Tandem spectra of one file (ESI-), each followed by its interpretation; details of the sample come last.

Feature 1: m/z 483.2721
78.9579|5 O3P-
80.9642|2
96.9591|4
152.9949|13 C3H6O5P-
255.2322|100 C16H31O2-
256.2376|8
283.2617|3
284.2679|4
285.2687|5
Best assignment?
Lipid: LPG 16:0 (C22H45O9P, [M-H]-). Branching and the place of the chain on the backbone are not determined.

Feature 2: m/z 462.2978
59.0126|4 C2H3O2-
74.0234|3
78.9577|100 O3P-
79.9560|7
80.9641|6
96.9590|54
122.0002|4
140.0109|47 C2H7NO4P-
151.0755|4 C9H11O2-
152.9949|7 C3H6O5P-
176.0821|2
177.0918|2
179.0383|3
196.0361|52 C5H11NO5P-
265.2547|23
281.2483|20
283.2634|3
349.3209|5
393.3151|4
401.2444|5 C21H38O5P-
419.3497|2
420.3537|2
462.2953|34 C23H45NO6P- precursor
Which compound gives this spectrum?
Composition C23H45NO6P-; not identified further.

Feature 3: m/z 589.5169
78.9577|2
80.9641|3
283.2623|100 C18H35O2-
284.2679|11
Annotation?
Composition C36H70NaO4-; not identified further. Another ion of the same compound would help confirm this.

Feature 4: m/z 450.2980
78.9577|100 O3P-
79.9559|4
80.9640|13
96.9588|7
121.9998|3
140.0108|36 C2H7NO4P-
150.0671|2
152.9951|6 C3H6O5P-
166.8311|6
179.0380|2
196.0384|44
226.9966|3
251.2350|2
253.2522|35 C17H33O-
254.2556|3
255.2325|3
337.1819|2
389.2472|5
450.2953|35 C22H45NO6P- precursor
What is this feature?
Composition C22H45NO6P-; not identified further.

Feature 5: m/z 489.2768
283.1087|100 C14H20O4P-
284.1137|7
What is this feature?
Ion C28H42O5P-, likely [M-H]- of C28H43O5P; structure open. Class: Organic phosphoric acids and derivatives.
Chance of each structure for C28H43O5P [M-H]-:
CC(C)(C)c1ccc(OP(=O)(O)Oc2ccc(C(C)(C)C)c(O)c2C(C)(C)C)c(C(C)(C)C)c1 (in silico): 0.06
CC(C)(C)c1ccc(OP(=O)(O)Oc2ccc(C(C)(C)CO)cc2C(C)(C)C)c(C(C)(C)C)c1 (in silico): 0.04
CC(C)(C)c1ccc(OP(=O)(O)Oc2cc(O)c(C(C)(C)C)cc2C(C)(C)C)c(C(C)(C)C)c1 (in silico): 0.03
something else: 0.87

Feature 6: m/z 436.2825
74.0235|19 C2H4NO2-
78.9578|100 O3P-
96.9417|3
122.0002|3
140.0108|44 C2H7NO4P-
152.9947|9 C3H6O5P-
196.0385|50
237.2212|3
239.2383|40
240.2430|3
255.2327|11
375.2280|6 C19H36O5P-
419.3481|3
436.2801|37 C21H43NO6P- precursor
What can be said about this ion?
Composition C21H43NO6P-; not identified further.

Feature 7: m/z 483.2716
78.9579|6 O3P-
80.9643|2
96.9590|4
152.9947|13 C3H6O5P-
255.2321|100 C16H31O2-
256.2374|8
283.2623|4
284.2679|5
285.2687|7
Annotation?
Lipid: LPG 16:0 (C22H45O9P, [M-H]-). Branching and the place of the chain on the backbone are not determined.

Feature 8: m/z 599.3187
59.0128|15 C2H3O2-
61.9871|4
78.9577|100 O3P-
79.9561|5
80.9641|9
81.0337|2
83.0494|13 C5H7O-
96.9589|3
96.9681|8 H2O4P-
145.0496|2
152.9945|73 C3H6O5P-
221.1181|3
223.0009|3
223.0295|5
226.9966|19
227.9977|4
228.9927|2
237.2209|2
241.0109|40 C6H10O8P-
255.2322|3
280.2661|9
283.2617|88 C18H35O2-
284.2683|10
315.0502|14
419.2549|2
599.3156|11 C27H52O12P- precursor
Identity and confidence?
Lipid: LPI 18:0 (C27H53O12P, [M-H]-). Branching and the place of the chain on the backbone are not determined.

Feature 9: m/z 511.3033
59.0129|7 C2H3O2-
78.9581|26 O3P-
79.9566|4
80.9637|8
140.0106|2
152.9941|25 C3H6O5P-
226.9956|4
227.0332|4
255.2319|6 C16H31O2-
281.2463|3
282.2516|5
283.2622|100 C18H35O2-
284.2678|10
295.0579|6
307.1227|3
448.4563|16
449.4654|4
466.4661|6
492.4538|37
493.4533|10
Identity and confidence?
Lipid: LPG 18:0 (C24H49O9P, [M-H]-).

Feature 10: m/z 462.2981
59.0127|4 C2H3O2-
78.9577|100 O3P-
79.9560|6
80.9640|7
96.9590|44
122.0000|4
124.0061|2
137.0600|3
140.0110|50 C2H7NO4P-
152.9951|7 C3H6O5P-
196.0361|55 C5H11NO5P-
265.2545|25
266.2556|2
281.2479|23
283.2644|3
349.3211|4
393.3117|3
401.2442|5 C21H38O5P-
462.2956|39 C23H45NO6P- precursor
Identity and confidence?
Composition C23H45NO6P-; not identified further. Class: Glycerophospholipids.

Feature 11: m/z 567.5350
78.9577|3
80.9641|5
255.2323|3
283.2623|100 C18H35O2-
284.2680|9
Which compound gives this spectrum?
Composition C36H71O4-; not identified further.

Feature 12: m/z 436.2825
74.0235|23 C2H4NO2-
78.9577|100 O3P-
80.9639|3
96.9412|2
121.9999|3
140.0106|49 C2H7NO4P-
152.9945|9 C3H6O5P-
196.0380|53
237.2202|3
239.2376|42
240.2422|4
255.2314|11 C16H31O2-
375.2263|6 C19H36O5P-
391.3552|4
392.3568|3
436.2801|38 C21H43NO6P- precursor
What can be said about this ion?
Composition C21H43NO6P-; not identified further.

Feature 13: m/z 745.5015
59.0127|7 C2H3O2-
61.9871|20
78.9577|34 O3P-
80.9640|5
83.0486|2
89.0420|6
96.9590|12
113.1073|2
123.1390|2
152.9946|24 C3H6O5P-
163.0605|2
171.0044|4 C3H8O6P-
223.0295|7
226.9970|5
253.2172|42
254.2196|5
255.2322|46
256.2375|4
279.2317|100 C18H31O2-
280.2365|11
281.2463|47 C18H33O2-
282.2516|7
283.2631|12 C18H35O2-
284.2680|3
301.0387|3
What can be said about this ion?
[M-H]- of PG 34:2, C40H75O10P (rule-based lipid annotation). Only the total of carbons and double bonds is known.

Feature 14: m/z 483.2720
78.9578|5 O3P-
83.0488|2
96.9589|3
152.9948|14 C3H6O5P-
255.2321|100 C16H31O2-
256.2374|9
283.2630|3
284.2678|4
285.2688|5
Which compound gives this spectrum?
Lipid: LPG 16:0 (C22H45O9P, [M-H]-).

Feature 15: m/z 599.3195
59.0127|29 C2H3O2-
61.9870|7
78.9577|100 O3P-
79.9561|8
80.9641|8
83.0493|6 C5H7O-
96.9589|4
96.9682|8 H2O4P-
152.9946|70 C3H6O5P-
221.1171|4
223.0009|3
223.0295|4
226.9969|19
237.2202|6 C16H29O-
239.2387|4
241.0113|35
255.2307|4
280.2614|16
281.2666|3
283.2623|79 C18H35O2-
284.2685|9
296.2574|3
315.0453|15 C9H16O10P-
490.4992|3
506.4952|3
538.5205|6
539.5260|4
599.3165|12 C27H52O12P- precursor
Annotation?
Fragments are those of a lysophosphatidylinositol. Mass fits LPI 18:0, C27H53O12P, as [M-H]-. Branching and the place of the chain on the backbone are not determined.

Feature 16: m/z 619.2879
59.0127|6 C2H3O2-
78.9577|57 O3P-
96.9682|14 H2O4P-
152.9947|100 C3H6O5P-
205.1961|2
223.0009|4
241.0117|57
242.0154|3
259.2408|7 C19H31-
303.2320|68 C20H31O2-
304.2379|9
315.0454|18 C9H16O10P-
439.2304|2
619.2881|10 C29H48O12P- precursor
Best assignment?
Lipid: LPI 20:4 (C29H49O12P, [M-H]-). The chain is known only by its carbons and double bonds.

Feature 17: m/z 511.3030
59.0126|3
78.9577|21 O3P-
96.9588|2
140.0105|3
152.9944|38 C3H6O5P-
171.0065|2
171.9828|2
227.0330|4
255.2316|2
281.2460|2
282.2513|4
283.2619|100 C18H35O2-
284.2675|12
511.3033|5 C24H48O9P- precursor
Best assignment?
[M-H]- of LPG 18:0, C24H49O9P (rule-based lipid annotation). Branching and the place of the chain on the backbone are not determined.

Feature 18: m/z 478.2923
59.0127|100 C2H3O2-
78.9577|14 O3P-
80.9641|5
96.9589|4
140.0105|5 C2H7NO4P-
141.0155|22
152.9945|5 C3H6O5P-
187.9884|5
188.9856|15
196.0382|10
214.0484|2
217.0006|5
231.9787|21
232.9757|59
281.2462|85 C18H33O2-
282.2513|9
Which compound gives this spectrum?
[M-H]- of LPE 18:1, C23H46NO7P (rule-based lipid annotation). The chain is known only by its carbons and double bonds.

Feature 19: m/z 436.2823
59.0127|3
74.0236|7 C2H4NO2-
78.9578|100 O3P-
96.9683|3
121.9999|4
140.0108|41 C2H7NO4P-
152.9947|38 C3H6O5P-
196.0384|47
237.2209|3
239.2381|37
240.2423|3
255.2323|5
283.2627|2
375.2272|5 C19H36O5P-
436.2806|36 C21H43NO6P- precursor
Annotation?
Composition C21H43NO6P-; not identified further. Class: Glycerophospholipids.

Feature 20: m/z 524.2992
78.9577|32 O3P-
96.9681|3
152.9945|100 C3H6O5P-
153.9990|2
171.0042|3 C3H8O6P-
283.2631|2 C18H35O2-
437.2693|5
What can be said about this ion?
LPS 18:0, C24H48NO9P, [M-H]- (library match). Branching and the place of the chain on the backbone are not determined. Belongs to lysophosphatidylserine.

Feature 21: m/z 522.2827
59.0128|2
78.9578|38 O3P-
96.9589|3
96.9681|4 H2O4P-
152.9947|100 C3H6O5P-
153.9989|3
171.0045|2
281.2465|2 C18H33O2-
435.2460|4
Which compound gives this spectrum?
Lipid LPS 18:1 (C24H46NO9P, [M-H]-), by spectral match. The chain is known only by its carbons and double bonds.

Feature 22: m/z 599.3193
78.9577|38 O3P-
96.9682|10 H2O4P-
152.9946|83 C3H6O5P-
223.0007|5
241.0115|44
283.2623|100 C18H35O2-
284.2679|13
315.0452|17 C9H16O10P-
419.2517|3
599.3171|14 C27H52O12P- precursor
Best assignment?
Fragments are those of a lysophosphatidylinositol. Mass fits LPI 18:0, C27H53O12P, as [M-H]-.

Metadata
Source given for the study: Rattus norvegicus
Mass spectrometer: Thermo Q Exactive HF-X Orbitrap
Sample: method: negative ion mode, reversed phase HSS T3; chromatography: Reversed phase; ACQUITY UPLC HSS T3 (100 x 2.1mm,1.8um); material: Rat H9C2 cell line
Title: The metabolic effects of succinylation and desuccinylation of HADHB at lysine 292
